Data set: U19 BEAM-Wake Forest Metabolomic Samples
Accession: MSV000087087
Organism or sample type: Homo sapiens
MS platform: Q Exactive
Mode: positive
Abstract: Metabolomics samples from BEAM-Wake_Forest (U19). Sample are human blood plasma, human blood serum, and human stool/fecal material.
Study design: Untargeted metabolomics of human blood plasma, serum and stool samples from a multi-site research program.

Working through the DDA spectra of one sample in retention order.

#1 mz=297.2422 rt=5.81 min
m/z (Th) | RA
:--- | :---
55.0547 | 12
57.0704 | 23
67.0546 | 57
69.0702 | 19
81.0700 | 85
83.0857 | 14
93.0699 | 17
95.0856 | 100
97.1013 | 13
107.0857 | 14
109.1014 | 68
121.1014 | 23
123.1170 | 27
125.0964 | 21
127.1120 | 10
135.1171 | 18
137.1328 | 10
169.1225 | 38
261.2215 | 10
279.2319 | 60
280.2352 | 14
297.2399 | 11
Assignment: Ion formula C18H33O3+; adduct and structure open. Estimated probability 1.00.
Assigned peaks: 297.2399: precursor | 279.2319: C18H31O2+ (loss of H2O) | 261.2215: C18H29O+ (loss of 2 H2O) | 169.1225: C10H17O2+ | 137.1328: C10H17+ | 135.1171: C10H15+ | 127.1120: C8H15O+ | 125.0964: C8H13O+ | 123.1170: C9H15+ | 121.1014: C9H13+ | 109.1014: C8H13+ | 107.0857: C8H11+ | 97.1013: C7H13+ | 95.0856: C7H11+ | 93.0699: C7H9+ | 83.0857: C6H11+ | 81.0700: C6H9+ | 69.0702: C5H9+ | 67.0546: C5H7+ | 57.0704: C4H9+ | 55.0547: C4H7+

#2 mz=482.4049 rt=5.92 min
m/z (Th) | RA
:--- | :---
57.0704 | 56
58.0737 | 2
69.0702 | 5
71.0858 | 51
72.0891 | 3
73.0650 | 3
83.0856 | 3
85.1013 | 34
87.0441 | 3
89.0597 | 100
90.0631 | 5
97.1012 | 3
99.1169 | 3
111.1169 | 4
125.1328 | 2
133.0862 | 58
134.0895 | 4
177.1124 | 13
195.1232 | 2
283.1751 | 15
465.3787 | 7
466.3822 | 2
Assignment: C25H56NO7+; most likely C25H52O7 as [M+NH4]+. No structure assigned. Likely class: Organooxygen compounds. Estimated probability 1.00.
Chance of each structure for C25H52O7 [M+NH4]+: CCCCCCCCCCCCCOCCOCCOCCOCCOCCOCCO: 0.30 | CC(C)CCCCCCCCCCOCCOCCOCCOCCOCCOCCO: 0.11 | something else: 0.59
Assigned peaks: 465.3787: C25H53O7+ (loss of NH3) | 283.1751: C12H27O7+ | 111.1169: C8H15+ | 85.1013: C6H13+ | 71.0858: C5H11+ | 69.0702: C5H9+ | 57.0704: C4H9+

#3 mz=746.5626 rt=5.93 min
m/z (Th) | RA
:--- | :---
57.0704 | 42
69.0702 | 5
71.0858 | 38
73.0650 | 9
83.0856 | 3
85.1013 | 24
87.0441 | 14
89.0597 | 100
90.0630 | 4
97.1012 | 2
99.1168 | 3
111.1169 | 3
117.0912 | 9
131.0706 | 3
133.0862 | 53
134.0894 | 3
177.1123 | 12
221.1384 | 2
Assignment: C37H80NO13+; most likely C37H76O13 as [M+NH4]+. No structure assigned. Likely class: Organooxygen compounds. Estimated probability 0.98.
Chance of each structure for C37H76O13 [M+NH4]+: CCCCCCCCCCCCCOCCOCCOCCOCCOCCOCCOCCOCCOCCOCCOCCOCCO: 0.30 | CC(C)CCCCCCCCCCOCCOCCOCCOCCOCCOCCOCCOCCOCCOCCOCCOCCO: 0.06 | something else: 0.64
Assigned peaks: 177.1123: C8H17O4+ | 133.0862: C6H13O3+ | 117.0912: C6H13O2+ | 89.0597: C4H9O2+ | 87.0441: C4H7O2+ | 85.1013: C6H13+ | 73.0650: C4H9O+ | 71.0858: C5H11+ | 69.0702: C5H9+ | 57.0704: C4H9+

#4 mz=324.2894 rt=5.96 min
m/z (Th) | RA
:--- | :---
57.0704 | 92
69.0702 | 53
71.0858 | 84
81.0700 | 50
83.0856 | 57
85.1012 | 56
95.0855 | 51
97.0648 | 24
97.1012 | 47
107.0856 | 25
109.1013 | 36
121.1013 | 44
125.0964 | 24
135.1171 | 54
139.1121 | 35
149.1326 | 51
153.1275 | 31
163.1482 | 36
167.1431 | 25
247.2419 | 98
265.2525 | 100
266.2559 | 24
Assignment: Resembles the [M+H]+ spectrum of FA 18:1 amide (m/z 282.2791); the precursor differs by +C2H2O. (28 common, 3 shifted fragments) Formula C20H37NO2, [M+H]+. The formula is firmer than the structure.
Assigned peaks: 265.2525: C18H33O+ (loss of C2H5NO) | 247.2419: C18H31+ (loss of C2H7NO2) | 167.1431: C11H19O+ | 163.1482: C12H19+ | 153.1275: C10H17O+ | 149.1326: C11H17+ | 139.1121: C9H15O+ | 135.1171: C10H15+ | 125.0964: C8H13O+ | 121.1013: C9H13+ | 109.1013: C8H13+ | 107.0856: C8H11+ | 97.1012: C7H13+ | 97.0648: C6H9O+ | 95.0855: C7H11+ | 85.1012: C6H13+ | 83.0856: C6H11+ | 81.0700: C6H9+ | 71.0858: C5H11+ | 69.0702: C5H9+ | 57.0704: C4H9+

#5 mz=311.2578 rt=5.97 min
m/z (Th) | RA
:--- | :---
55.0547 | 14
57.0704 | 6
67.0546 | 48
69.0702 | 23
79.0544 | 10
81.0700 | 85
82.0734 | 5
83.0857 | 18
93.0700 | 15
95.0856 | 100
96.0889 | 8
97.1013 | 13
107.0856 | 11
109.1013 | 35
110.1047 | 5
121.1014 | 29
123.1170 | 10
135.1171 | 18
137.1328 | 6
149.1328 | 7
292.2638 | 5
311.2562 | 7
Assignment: Ion formula C19H35O3+; adduct and structure open. Estimated probability 1.00.
Assigned peaks: 311.2562: precursor | 149.1328: C11H17+ | 137.1328: C10H17+ | 135.1171: C10H15+ | 123.1170: C9H15+ | 121.1014: C9H13+ | 109.1013: C8H13+ | 107.0856: C8H11+ | 97.1013: C7H13+ | 95.0856: C7H11+ | 93.0700: C7H9+ | 83.0857: C6H11+ | 81.0700: C6H9+ | 79.0544: C6H7+ | 69.0702: C5H9+ | 67.0546: C5H7+ | 57.0704: C4H9+ | 55.0547: C4H7+

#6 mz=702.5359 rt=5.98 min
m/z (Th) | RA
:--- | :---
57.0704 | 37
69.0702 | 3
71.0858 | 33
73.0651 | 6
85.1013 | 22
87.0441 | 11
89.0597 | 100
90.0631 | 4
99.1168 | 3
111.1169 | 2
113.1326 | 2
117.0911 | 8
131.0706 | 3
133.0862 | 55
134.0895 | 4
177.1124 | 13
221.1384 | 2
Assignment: C35H76NO12+; most likely C35H72O12 as [M+NH4]+. No structure assigned. Estimated probability 0.96.
Chance of each structure for C35H72O12 [M+NH4]+: CCCCCCCCCCCCCOCCOCCOCCOCCOCCOCCOCCOCCOCCOCCOCCO: 0.30 | CC(C)CCCCCCCCCCOCCOCCOCCOCCOCCOCCOCCOCCOCCOCCOCCO: 0.08 | something else: 0.62
Assigned peaks: 177.1124: C8H17O4+ | 133.0862: C6H13O3+ | 117.0911: C6H13O2+ | 89.0597: C4H9O2+ | 87.0441: C4H7O2+ | 85.1013: C6H13+ | 73.0651: C4H9O+ | 71.0858: C5H11+ | 57.0704: C4H9+

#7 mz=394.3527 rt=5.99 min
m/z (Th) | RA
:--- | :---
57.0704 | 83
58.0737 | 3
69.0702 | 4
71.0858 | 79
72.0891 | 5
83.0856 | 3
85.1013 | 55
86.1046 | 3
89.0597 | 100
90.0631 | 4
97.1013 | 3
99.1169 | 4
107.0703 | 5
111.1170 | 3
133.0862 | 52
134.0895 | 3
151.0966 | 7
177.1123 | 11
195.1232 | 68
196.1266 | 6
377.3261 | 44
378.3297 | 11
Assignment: C21H48NO5+; most likely C21H44O5 as [M+NH4]+. No structure assigned. Likely class: Organooxygen compounds. Estimated probability 0.99.
Chance of each structure for C21H44O5 [M+NH4]+: 2-[2-[2-(2-tridecoxyethoxy)ethoxy]ethoxy]ethanol, CCCCCCCCCCCCCOCCOCCOCCOCCO: 0.30 | 2-[2-[2-[2-(11-methyldodecoxy)ethoxy]ethoxy]ethoxy]ethanol, CC(C)CCCCCCCCCCOCCOCCOCCOCCO: 0.05 | something else: 0.65
Assigned peaks: 377.3261: C21H45O5+ (loss of NH3) | 195.1232: C8H19O5+ | 151.0966: C6H15O4+ | 107.0703: C4H11O3+ | 85.1013: C6H13+ | 71.0858: C5H11+ | 69.0702: C5H9+ | 57.0704: C4H9+

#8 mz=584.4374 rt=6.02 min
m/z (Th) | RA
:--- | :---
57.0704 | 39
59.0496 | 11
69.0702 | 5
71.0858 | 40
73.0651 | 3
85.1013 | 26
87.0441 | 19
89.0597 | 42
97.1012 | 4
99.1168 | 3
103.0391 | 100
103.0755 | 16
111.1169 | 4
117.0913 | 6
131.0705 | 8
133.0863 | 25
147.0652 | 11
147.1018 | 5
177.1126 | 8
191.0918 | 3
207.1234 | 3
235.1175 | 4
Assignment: C29H62NO10+; most likely C29H58O10 as [M+NH4]+. No structure assigned. Likely class: Carboxylic acids and derivatives. Estimated probability 1.00.
Chance of each structure for C29H58O10 [M+NH4]+: CCCCCCCCCCCCCOCCOCCOCCOCCOCCOCCOCCOCC(=O)O: 0.50 | something else: 0.50
Assigned peaks: 235.1175: C10H19O6+ | 177.1126: C8H17O4+ | 147.1018: C7H15O3+ | 147.0652: C6H11O4+ | 133.0863: C6H13O3+ | 131.0705: C6H11O3+ | 117.0913: C6H13O2+ | 103.0755: C5H11O2+ | 103.0391: C4H7O3+ | 97.1012: C7H13+ | 89.0597: C4H9O2+ | 87.0441: C4H7O2+ | 85.1013: C6H13+ | 71.0858: C5H11+ | 69.0702: C5H9+ | 59.0496: C3H7O+ | 57.0704: C4H9+

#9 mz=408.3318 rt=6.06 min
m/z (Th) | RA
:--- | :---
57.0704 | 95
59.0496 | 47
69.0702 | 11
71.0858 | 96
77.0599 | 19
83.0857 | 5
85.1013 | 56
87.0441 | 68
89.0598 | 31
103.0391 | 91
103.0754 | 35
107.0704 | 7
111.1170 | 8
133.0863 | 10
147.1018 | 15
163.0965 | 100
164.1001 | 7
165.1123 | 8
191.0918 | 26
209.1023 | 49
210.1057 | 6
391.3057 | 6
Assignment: C21H46NO6+; most likely C21H42O6 as [M+NH4]+. No structure assigned. Likely class: Carboxylic acids and derivatives. Estimated probability 0.99.
Chance of each structure for C21H42O6 [M+NH4]+: 2-[2-[2-(2-tridecoxyethoxy)ethoxy]ethoxy]acetic acid, CCCCCCCCCCCCCOCCOCCOCCOCC(=O)O: 0.30 | something else: 0.70
Assigned peaks: 391.3057: C21H43O6+ (loss of NH3) | 209.1023: C8H17O6+ | 191.0918: C8H15O5+ | 165.1123: C7H17O4+ | 163.0965: C7H15O4+ | 147.1018: C7H15O3+ | 111.1170: C8H15+ | 107.0704: C4H11O3+ | 103.0754: C5H11O2+ | 103.0391: C4H7O3+ | 87.0441: C4H7O2+ | 85.1013: C6H13+ | 83.0857: C6H11+ | 77.0599: C3H9O2+ | 71.0858: C5H11+ | 69.0702: C5H9+ | 59.0496: C3H7O+ | 57.0704: C4H9+

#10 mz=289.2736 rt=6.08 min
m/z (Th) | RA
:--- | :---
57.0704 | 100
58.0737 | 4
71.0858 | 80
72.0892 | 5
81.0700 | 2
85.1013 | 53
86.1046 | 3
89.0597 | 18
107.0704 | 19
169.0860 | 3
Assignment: C17H37O3+; most likely C17H36O3 as [M+H]+. No structure assigned. Likely class: Organooxygen compounds. Estimated probability 0.99.
Chance of each structure for C17H36O3 [M+H]+: 2-(2-tridecoxyethoxy)ethanol, CCCCCCCCCCCCCOCCOCCO: 0.27 | something else: 0.73
Assigned peaks: 107.0704: C4H11O3+ | 85.1013: C6H13+ | 71.0858: C5H11+ | 57.0704: C4H9+

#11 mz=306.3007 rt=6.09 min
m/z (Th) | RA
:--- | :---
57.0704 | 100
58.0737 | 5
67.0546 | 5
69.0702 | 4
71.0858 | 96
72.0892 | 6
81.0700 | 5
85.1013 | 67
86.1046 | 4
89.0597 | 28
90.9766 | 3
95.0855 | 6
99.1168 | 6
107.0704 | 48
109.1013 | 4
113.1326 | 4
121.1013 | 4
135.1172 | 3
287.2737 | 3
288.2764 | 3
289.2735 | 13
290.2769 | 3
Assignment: C17H40NO3+; most likely C17H36O3 as [M+NH4]+. No structure assigned. Likely class: Organooxygen compounds. Estimated probability 0.97.
Chance of each structure for C17H36O3 [M+NH4]+: 2-(2-tridecoxyethoxy)ethanol, CCCCCCCCCCCCCOCCOCCO: 0.16 | something else: 0.84
Assigned peaks: 289.2735: C17H37O3+ (loss of NH3) | 113.1326: C8H17+ | 107.0704: C4H11O3+ | 99.1168: C7H15+ | 95.0855: C7H11+ | 85.1013: C6H13+ | 81.0700: C6H9+ | 71.0858: C5H11+ | 67.0546: C5H7+ | 57.0704: C4H9+

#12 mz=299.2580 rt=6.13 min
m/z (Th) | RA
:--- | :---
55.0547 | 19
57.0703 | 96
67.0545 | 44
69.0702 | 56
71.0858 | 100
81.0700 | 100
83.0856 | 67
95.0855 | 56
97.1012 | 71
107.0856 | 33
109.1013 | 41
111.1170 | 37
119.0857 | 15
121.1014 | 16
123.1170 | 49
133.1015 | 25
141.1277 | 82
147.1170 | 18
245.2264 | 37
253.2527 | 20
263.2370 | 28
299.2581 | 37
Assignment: Ion formula C18H35O3+; adduct and structure open. Likely class: Fatty Acyls. Estimated probability 1.00.
Assigned peaks: 299.2581: precursor | 263.2370: C18H31O+ (loss of 2 H2O) | 253.2527: C17H33O+ (loss of CH2O2) | 245.2264: C18H29+ (loss of 3 H2O) | 147.1170: C11H15+ | 141.1277: C9H17O+ | 133.1015: C10H13+ | 123.1170: C9H15+ | 121.1014: C9H13+ | 119.0857: C9H11+ | 111.1170: C8H15+ | 109.1013: C8H13+ | 107.0856: C8H11+ | 97.1012: C7H13+ | 95.0855: C7H11+ | 83.0856: C6H11+ | 81.0700: C6H9+ | 71.0858: C5H11+ | 69.0702: C5H9+ | 67.0545: C5H7+ | 57.0703: C4H9+ | 55.0547: C4H7+

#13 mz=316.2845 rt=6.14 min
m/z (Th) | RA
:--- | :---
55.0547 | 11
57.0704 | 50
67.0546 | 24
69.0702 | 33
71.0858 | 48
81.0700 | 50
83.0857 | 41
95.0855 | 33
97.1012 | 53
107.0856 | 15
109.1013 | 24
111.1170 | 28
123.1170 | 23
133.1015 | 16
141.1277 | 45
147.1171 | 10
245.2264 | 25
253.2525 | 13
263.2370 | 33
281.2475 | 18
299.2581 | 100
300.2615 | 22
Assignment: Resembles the [M+NH4]+ spectrum of Neodihydroprotolichesterinic acid (CC1C(=O)OC(CCCCCCCCCC(C)(C)C)C1C(=O)O, m/z 344.2795); the precursor differs by -CO. 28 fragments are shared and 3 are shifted. Formula C18H34O3, [M+NH4]+. Treat the relationship as a lead only.
Assigned peaks: 299.2581: C18H35O3+ (loss of NH3) | 281.2475: C18H33O2+ (loss of H2O + NH3) | 263.2370: C18H31O+ (loss of 2 H2O + NH3) | 253.2525: C17H33O+ (loss of CH5NO2) | 245.2264: C18H29+ (loss of H9NO3) | 147.1171: C11H15+ | 133.1015: C10H13+ | 123.1170: C9H15+ | 111.1170: C8H15+ | 109.1013: C8H13+ | 107.0856: C8H11+ | 97.1012: C7H13+ | 95.0855: C7H11+ | 83.0857: C6H11+ | 81.0700: C6H9+ | 71.0858: C5H11+ | 69.0702: C5H9+ | 67.0546: C5H7+ | 57.0704: C4H9+ | 55.0547: C4H7+

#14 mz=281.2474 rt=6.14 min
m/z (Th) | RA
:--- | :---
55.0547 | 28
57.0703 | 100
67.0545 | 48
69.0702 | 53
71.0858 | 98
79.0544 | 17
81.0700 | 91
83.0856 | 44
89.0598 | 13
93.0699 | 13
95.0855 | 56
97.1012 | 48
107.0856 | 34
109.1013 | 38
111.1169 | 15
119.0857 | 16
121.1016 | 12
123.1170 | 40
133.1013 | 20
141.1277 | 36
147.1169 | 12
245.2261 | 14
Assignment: Ion formula C18H33O2+; adduct and structure open. Estimated probability 1.00.
Assigned peaks: 245.2261: C18H29+ (loss of 2 H2O) | 147.1169: C11H15+ | 141.1277: C9H17O+ | 133.1013: C10H13+ | 123.1170: C9H15+ | 121.1016: C9H13+ | 119.0857: C9H11+ | 111.1169: C8H15+ | 109.1013: C8H13+ | 107.0856: C8H11+ | 97.1012: C7H13+ | 95.0855: C7H11+ | 93.0699: C7H9+ | 83.0856: C6H11+ | 81.0700: C6H9+ | 79.0544: C6H7+ | 71.0858: C5H11+ | 69.0702: C5H9+ | 67.0545: C5H7+ | 57.0703: C4H9+ | 55.0547: C4H7+

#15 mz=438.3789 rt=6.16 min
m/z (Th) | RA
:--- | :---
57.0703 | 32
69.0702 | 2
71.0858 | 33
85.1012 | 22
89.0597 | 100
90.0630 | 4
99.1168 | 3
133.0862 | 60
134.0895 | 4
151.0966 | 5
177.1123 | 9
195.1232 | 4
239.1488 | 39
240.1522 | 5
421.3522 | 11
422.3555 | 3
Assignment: C23H52NO6+; most likely C23H48O6 as [M+NH4]+. No structure assigned. Likely class: Organooxygen compounds. Estimated probability 0.99.
Chance of each structure for C23H48O6 [M+NH4]+: 2-[2-[2-[2-(2-tridecoxyethoxy)ethoxy]ethoxy]ethoxy]ethanol, CCCCCCCCCCCCCOCCOCCOCCOCCOCCO: 0.30 | something else: 0.70
Assigned peaks: 421.3522: C23H49O6+ (loss of NH3) | 239.1488: C10H23O6+ | 151.0966: C6H15O4+ | 85.1012: C6H13+ | 71.0858: C5H11+ | 57.0703: C4H9+

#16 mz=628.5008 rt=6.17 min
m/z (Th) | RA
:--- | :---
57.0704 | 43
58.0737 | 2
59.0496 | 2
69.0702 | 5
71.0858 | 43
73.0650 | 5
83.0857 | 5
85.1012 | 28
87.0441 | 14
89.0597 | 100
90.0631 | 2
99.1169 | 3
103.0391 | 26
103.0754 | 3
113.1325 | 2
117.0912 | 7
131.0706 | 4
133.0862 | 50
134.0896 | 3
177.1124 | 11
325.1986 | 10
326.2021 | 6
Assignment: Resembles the [M+NH4]+ spectrum of Polidocanol (CCCCCCCCCCCCOCCOCCOCCOCCOCCOCCOCCOCCOCCO, m/z 600.4681); the precursor differs by +C2H4. (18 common, 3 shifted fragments) Likely C32H66O10, observed as [M+NH4]+. Reads as C2H4 more (chain two carbons longer, or two methyls). The link is tentative.
Assigned peaks: 177.1124: C8H17O4+ | 133.0862: C6H13O3+ | 131.0706: C6H11O3+ | 117.0912: C6H13O2+ | 113.1325: C8H17+ | 99.1169: C7H15+ | 89.0597: C4H9O2+ | 87.0441: C4H7O2+ | 85.1012: C6H13+ | 83.0857: C6H11+ | 73.0650: C4H9O+ | 71.0858: C5H11+ | 69.0702: C5H9+ | 57.0704: C4H9+

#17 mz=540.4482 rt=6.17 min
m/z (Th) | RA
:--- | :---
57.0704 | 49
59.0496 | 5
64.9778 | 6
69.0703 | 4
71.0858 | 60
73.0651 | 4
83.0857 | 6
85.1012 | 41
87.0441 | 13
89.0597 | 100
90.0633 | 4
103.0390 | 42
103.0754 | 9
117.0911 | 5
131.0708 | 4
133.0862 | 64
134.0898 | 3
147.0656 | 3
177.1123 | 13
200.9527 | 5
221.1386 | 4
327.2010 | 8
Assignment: C28H62NO8+; most likely C28H58O8 as [M+NH4]+. No structure assigned. Likely class: Organooxygen compounds. Estimated probability 0.99.
Chance of each structure for C28H58O8 [M+NH4]+: CCCCCCCCCCCCCCOCCOCCOCCOCCOCCOCCOCCO: 0.48 | something else: 0.52
Assigned peaks: 327.2010: C14H31O8+ | 131.0708: C6H11O3+ | 117.0911: C6H13O2+ | 103.0754: C5H11O2+ | 103.0390: C4H7O3+ | 87.0441: C4H7O2+ | 85.1012: C6H13+ | 83.0857: C6H11+ | 71.0858: C5H11+ | 59.0496: C3H7O+ | 57.0704: C4H9+

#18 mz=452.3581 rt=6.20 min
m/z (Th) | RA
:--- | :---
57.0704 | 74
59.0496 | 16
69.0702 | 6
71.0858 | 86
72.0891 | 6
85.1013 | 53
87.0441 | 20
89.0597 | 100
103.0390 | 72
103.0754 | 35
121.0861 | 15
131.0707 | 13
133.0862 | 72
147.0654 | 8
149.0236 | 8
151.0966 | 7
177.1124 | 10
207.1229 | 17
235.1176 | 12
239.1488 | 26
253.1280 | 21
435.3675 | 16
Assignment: C23H50NO7+; most likely C23H46O7 as [M+NH4]+. No structure assigned. Likely class: Carboxylic acids and derivatives. Estimated probability 0.97.
Chance of each structure for C23H46O7 [M+NH4]+: CCCCCCCCCCCCCOCCOCCOCCOCCOCC(=O)O: 0.30 | CCCCCCCCCCCCCOC(=O)COCCOCCOCCOCCO: 0.18 | something else: 0.52
Assigned peaks: 253.1280: C10H21O7+ | 239.1488: C10H23O6+ | 235.1176: C10H19O6+ | 207.1229: C9H19O5+ | 177.1124: C8H17O4+ | 151.0966: C6H15O4+ | 147.0654: C6H11O4+ | 133.0862: C6H13O3+ | 131.0707: C6H11O3+ | 121.0861: C5H13O3+ | 103.0754: C5H11O2+ | 103.0390: C4H7O3+ | 89.0597: C4H9O2+ | 87.0441: C4H7O2+ | 85.1013: C6H13+ | 71.0858: C5H11+ | 69.0702: C5H9+ | 59.0496: C3H7O+ | 57.0704: C4H9+

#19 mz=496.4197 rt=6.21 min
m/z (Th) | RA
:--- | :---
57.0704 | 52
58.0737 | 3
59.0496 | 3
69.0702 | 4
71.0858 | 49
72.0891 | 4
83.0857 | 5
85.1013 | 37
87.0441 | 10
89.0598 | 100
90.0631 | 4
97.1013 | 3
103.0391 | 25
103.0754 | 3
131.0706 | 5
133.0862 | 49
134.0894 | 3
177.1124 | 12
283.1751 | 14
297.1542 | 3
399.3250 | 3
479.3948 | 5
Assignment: C26H58NO7+; most likely C26H54O7 as [M+NH4]+. No structure assigned. Likely class: Organooxygen compounds. Estimated probability 0.99.
Chance of each structure for C26H54O7 [M+NH4]+: 3,6,9,12,15,18-Hexaoxadotriacontan-1-ol, CCCCCCCCCCCCCCOCCOCCOCCOCCOCCOCCO: 0.48 | something else: 0.52
Assigned peaks: 479.3948: C26H55O7+ (loss of NH3) | 283.1751: C12H27O7+ | 131.0706: C6H11O3+ | 103.0391: C4H7O3+ | 87.0441: C4H7O2+ | 85.1013: C6H13+ | 83.0857: C6H11+ | 71.0858: C5H11+ | 69.0702: C5H9+ | 57.0704: C4H9+

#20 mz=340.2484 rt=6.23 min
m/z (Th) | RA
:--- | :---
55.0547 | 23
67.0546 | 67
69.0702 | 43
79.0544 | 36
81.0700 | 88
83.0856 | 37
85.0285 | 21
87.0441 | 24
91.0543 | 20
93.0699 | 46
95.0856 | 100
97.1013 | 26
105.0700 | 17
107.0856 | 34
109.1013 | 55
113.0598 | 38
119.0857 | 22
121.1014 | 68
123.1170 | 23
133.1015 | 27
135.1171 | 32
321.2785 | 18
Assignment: Ion formula C19H34NO4+; adduct and structure open. Estimated probability 0.99.
Assigned peaks: 135.1171: C10H15+ | 133.1015: C10H13+ | 123.1170: C9H15+ | 121.1014: C9H13+ | 119.0857: C9H11+ | 113.0598: C6H9O2+ | 109.1013: C8H13+ | 107.0856: C8H11+ | 105.0700: C8H9+ | 97.1013: C7H13+ | 95.0856: C7H11+ | 93.0699: C7H9+ | 91.0543: C7H7+ | 87.0441: C4H7O2+ | 85.0285: C4H5O2+ | 83.0856: C6H11+ | 81.0700: C6H9+ | 79.0544: C6H7+ | 69.0702: C5H9+ | 67.0546: C5H7+ | 55.0547: C4H7+

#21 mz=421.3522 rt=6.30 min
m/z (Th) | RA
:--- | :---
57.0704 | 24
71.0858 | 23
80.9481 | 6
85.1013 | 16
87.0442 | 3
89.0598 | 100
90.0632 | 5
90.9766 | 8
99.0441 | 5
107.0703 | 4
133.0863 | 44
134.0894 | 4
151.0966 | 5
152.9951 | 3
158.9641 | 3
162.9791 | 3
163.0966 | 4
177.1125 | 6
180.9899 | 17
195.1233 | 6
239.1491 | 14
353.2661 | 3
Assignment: C23H49O6+; most likely C23H48O6 as [M+H]+. No structure assigned. Likely class: Organooxygen compounds. Estimated probability 0.97.
Chance of each structure for C23H48O6 [M+H]+: 2-[2-[2-[2-(2-tridecoxyethoxy)ethoxy]ethoxy]ethoxy]ethanol, CCCCCCCCCCCCCOCCOCCOCCOCCOCCO: 0.48 | something else: 0.52
Assigned peaks: 239.1491: C10H23O6+ | 195.1233: C8H19O5+ | 151.0966: C6H15O4+ | 99.0441: C5H7O2+ | 85.1013: C6H13+ | 71.0858: C5H11+ | 57.0704: C4H9+

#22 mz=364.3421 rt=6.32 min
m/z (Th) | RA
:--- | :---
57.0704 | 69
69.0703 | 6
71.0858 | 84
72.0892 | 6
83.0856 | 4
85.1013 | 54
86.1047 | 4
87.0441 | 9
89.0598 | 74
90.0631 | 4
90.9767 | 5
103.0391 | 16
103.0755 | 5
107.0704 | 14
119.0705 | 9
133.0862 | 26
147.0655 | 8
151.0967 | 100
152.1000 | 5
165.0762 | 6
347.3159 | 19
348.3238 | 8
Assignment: C20H46NO4+; most likely C20H42O4 as [M+NH4]+. No structure assigned. Likely class: Organooxygen compounds. Estimated probability 0.99.
Chance of each structure for C20H42O4 [M+NH4]+: 2-[2-(2-tetradecoxyethoxy)ethoxy]ethanol, CCCCCCCCCCCCCCOCCOCCOCCO: 0.44 | something else: 0.56
Assigned peaks: 347.3159: C20H43O4+ (loss of NH3) | 151.0967: C6H15O4+ | 119.0705: C5H11O3+ | 107.0704: C4H11O3+ | 103.0755: C5H11O2+ | 103.0391: C4H7O3+ | 87.0441: C4H7O2+ | 85.1013: C6H13+ | 71.0858: C5H11+ | 69.0703: C5H9+ | 57.0704: C4H9+

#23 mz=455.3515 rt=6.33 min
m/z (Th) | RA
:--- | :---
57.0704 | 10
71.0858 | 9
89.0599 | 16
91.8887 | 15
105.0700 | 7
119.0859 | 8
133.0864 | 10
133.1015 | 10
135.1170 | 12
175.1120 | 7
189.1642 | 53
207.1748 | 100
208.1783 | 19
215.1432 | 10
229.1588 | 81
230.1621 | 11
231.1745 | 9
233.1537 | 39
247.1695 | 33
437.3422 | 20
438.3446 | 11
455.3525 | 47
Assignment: Ion formula probably C30H47O3+. Estimated probability 0.76.
Assigned peaks: 455.3525: precursor | 437.3422: C30H45O2+ (loss of H2O) | 247.1695: C16H23O2+ | 233.1537: C15H21O2+ | 231.1745: C16H23O+ | 229.1588: C16H21O+ | 215.1432: C15H19O+ | 207.1748: C14H23O+ | 189.1642: C14H21+ | 175.1120: C12H15O+ | 135.1170: C10H15+ | 133.1015: C10H13+ | 119.0859: C9H11+ | 105.0700: C8H9+ | 71.0858: C5H11+ | 57.0704: C4H9+

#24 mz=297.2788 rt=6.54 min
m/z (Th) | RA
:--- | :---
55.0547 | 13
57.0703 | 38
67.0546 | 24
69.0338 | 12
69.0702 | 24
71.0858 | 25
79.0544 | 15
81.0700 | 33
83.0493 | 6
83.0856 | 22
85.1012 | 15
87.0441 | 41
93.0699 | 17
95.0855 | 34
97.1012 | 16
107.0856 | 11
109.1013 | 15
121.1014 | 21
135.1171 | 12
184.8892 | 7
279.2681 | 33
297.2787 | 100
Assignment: Ion formula C19H37O2+; adduct and structure open. Estimated probability 1.00.
Assigned peaks: 297.2787: precursor | 279.2681: C19H35O+ (loss of H2O) | 135.1171: C10H15+ | 121.1014: C9H13+ | 109.1013: C8H13+ | 107.0856: C8H11+ | 97.1012: C7H13+ | 95.0855: C7H11+ | 93.0699: C7H9+ | 87.0441: C4H7O2+ | 85.1012: C6H13+ | 83.0856: C6H11+ | 83.0493: C5H7O+ | 81.0700: C6H9+ | 79.0544: C6H7+ | 71.0858: C5H11+ | 69.0702: C5H9+ | 69.0338: C4H5O+ | 67.0546: C5H7+ | 57.0703: C4H9+ | 55.0547: C4H7+

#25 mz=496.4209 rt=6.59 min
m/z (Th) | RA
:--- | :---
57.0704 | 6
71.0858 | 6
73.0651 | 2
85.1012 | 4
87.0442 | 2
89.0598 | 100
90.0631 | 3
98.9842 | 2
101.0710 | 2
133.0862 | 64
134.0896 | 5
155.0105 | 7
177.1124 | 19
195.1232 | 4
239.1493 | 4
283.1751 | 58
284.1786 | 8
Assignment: C26H58NO7+; most likely C26H54O7 as [M+NH4]+. No structure assigned. Likely class: Organooxygen compounds. Estimated probability 0.90.
Chance of each structure for C26H54O7 [M+NH4]+: 3,6,9,12,15,18-Hexaoxadotriacontan-1-ol, CCCCCCCCCCCCCCOCCOCCOCCOCCOCCOCCO: 0.30 | CCCCCCCCCCCCC(C)OCCOCCOCCOCCOCCOCCO (in silico): 0.07 | something else: 0.63
Assigned peaks: 283.1751: C12H27O7+ | 195.1232: C8H19O5+ | 71.0858: C5H11+ | 57.0704: C4H9+
